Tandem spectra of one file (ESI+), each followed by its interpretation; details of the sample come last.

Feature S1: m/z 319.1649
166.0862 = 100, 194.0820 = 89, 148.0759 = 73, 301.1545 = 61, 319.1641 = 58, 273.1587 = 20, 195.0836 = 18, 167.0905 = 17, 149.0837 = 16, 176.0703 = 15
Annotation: C17H23N2O4+; most likely C17H22N2O4 as [M+H]+. No structure assigned. RT 3.5 min.
Peak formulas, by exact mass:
148.0759 C9H10NO+
149.0837 C9H11NO+•
166.0862 C9H12NO2+
176.0703 C10H10NO2+
273.1587 C16H21N2O2+ (loss of CH2O2)
301.1545 C17H21N2O3+ (loss of H2O)
319.1641 C17H23N2O4+ precursor

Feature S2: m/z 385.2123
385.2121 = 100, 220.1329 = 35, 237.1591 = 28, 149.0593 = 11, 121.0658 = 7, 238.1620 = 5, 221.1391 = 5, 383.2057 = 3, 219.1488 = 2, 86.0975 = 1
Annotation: The ion is C22H29N2O4+. RT 3.5 min.
Peak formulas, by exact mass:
149.0593 C9H9O2+
219.1488 C13H19N2O+
220.1329 C13H18NO2+
237.1591 C13H21N2O2+
385.2121 C22H29N2O4+ precursor

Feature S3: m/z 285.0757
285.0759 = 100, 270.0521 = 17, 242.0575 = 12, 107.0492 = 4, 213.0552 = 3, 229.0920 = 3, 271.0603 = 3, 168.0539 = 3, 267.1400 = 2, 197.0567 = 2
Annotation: The ion is C16H13O5+. RT 3.7 min.
Peak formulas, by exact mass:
107.0492 C7H7O+
213.0552 C13H9O3+ (loss of C3H4O2)
242.0575 C14H10O4+•
270.0521 C15H10O5+•
271.0603 C15H11O5+ (loss of CH2)
285.0759 C16H13O5+ precursor
Candidates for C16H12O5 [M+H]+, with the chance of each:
Prunetin, COc1cc(O)c2c(=O)c(-c3ccc(O)cc3)coc2c1, p=0.10
Glycitein, COc1cc2c(=O)c(-c3ccc(O)cc3)coc2cc1O, p=0.08
other, p=0.82

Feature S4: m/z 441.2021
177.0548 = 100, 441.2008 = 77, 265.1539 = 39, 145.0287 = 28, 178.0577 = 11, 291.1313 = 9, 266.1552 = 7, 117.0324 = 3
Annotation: C24H28N2O6, [M+H]+: Diferuloyl putrescine or an isomer (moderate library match). C(CCCNC(=O)C=Cc1ccc(O)c(OC)c1)NC(=O)C=Cc1ccc(O)c(OC)c1. RT 3.9 min.
Peak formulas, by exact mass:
117.0324 C8H5O+
145.0287 C9H5O2+
177.0548 C10H9O3+
265.1539 C14H21N2O3+
441.2008 C24H29N2O6+ precursor

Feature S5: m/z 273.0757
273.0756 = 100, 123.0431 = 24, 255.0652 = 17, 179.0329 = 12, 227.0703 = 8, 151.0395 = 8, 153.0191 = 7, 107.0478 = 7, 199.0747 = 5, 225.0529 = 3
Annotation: C15H13O5+; most likely C15H12O5 as [M+H]+. No structure assigned. RT 4.0 min.
Peak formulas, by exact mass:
123.0431 C7H7O2+
151.0395 C8H7O3+
179.0329 C9H7O4+ (loss of C6H6O)
199.0747 C13H11O2+ (loss of C2H2O3)
227.0703 C14H11O3+ (loss of CH2O2)
255.0652 C15H11O4+ (loss of H2O)
273.0756 C15H13O5+ precursor
Candidates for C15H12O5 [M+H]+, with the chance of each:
BIDD:ER0071, O=C1c2c(O)cc(O)cc2OCC1c1ccc(O)cc1, p=0.52
6-Hydroxydihydrodaidzein, O=C1c2cc(O)c(O)cc2OCC1c1ccc(O)cc1, p=0.18
8-Hydroxydihydrodaidzein, O=C1c2ccc(O)c(O)c2OCC1c1ccc(O)cc1, p=0.05
7,8-dihydroxy-3-(4-hydroxyphenyl)-3,4-dihydrochromen-2-one, O=C1Oc2c(ccc(O)c2O)CC1c1ccc(O)cc1, p=0.04
other, p=0.21

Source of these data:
Organism: Mus musculus
MS platform: maXis
Preparation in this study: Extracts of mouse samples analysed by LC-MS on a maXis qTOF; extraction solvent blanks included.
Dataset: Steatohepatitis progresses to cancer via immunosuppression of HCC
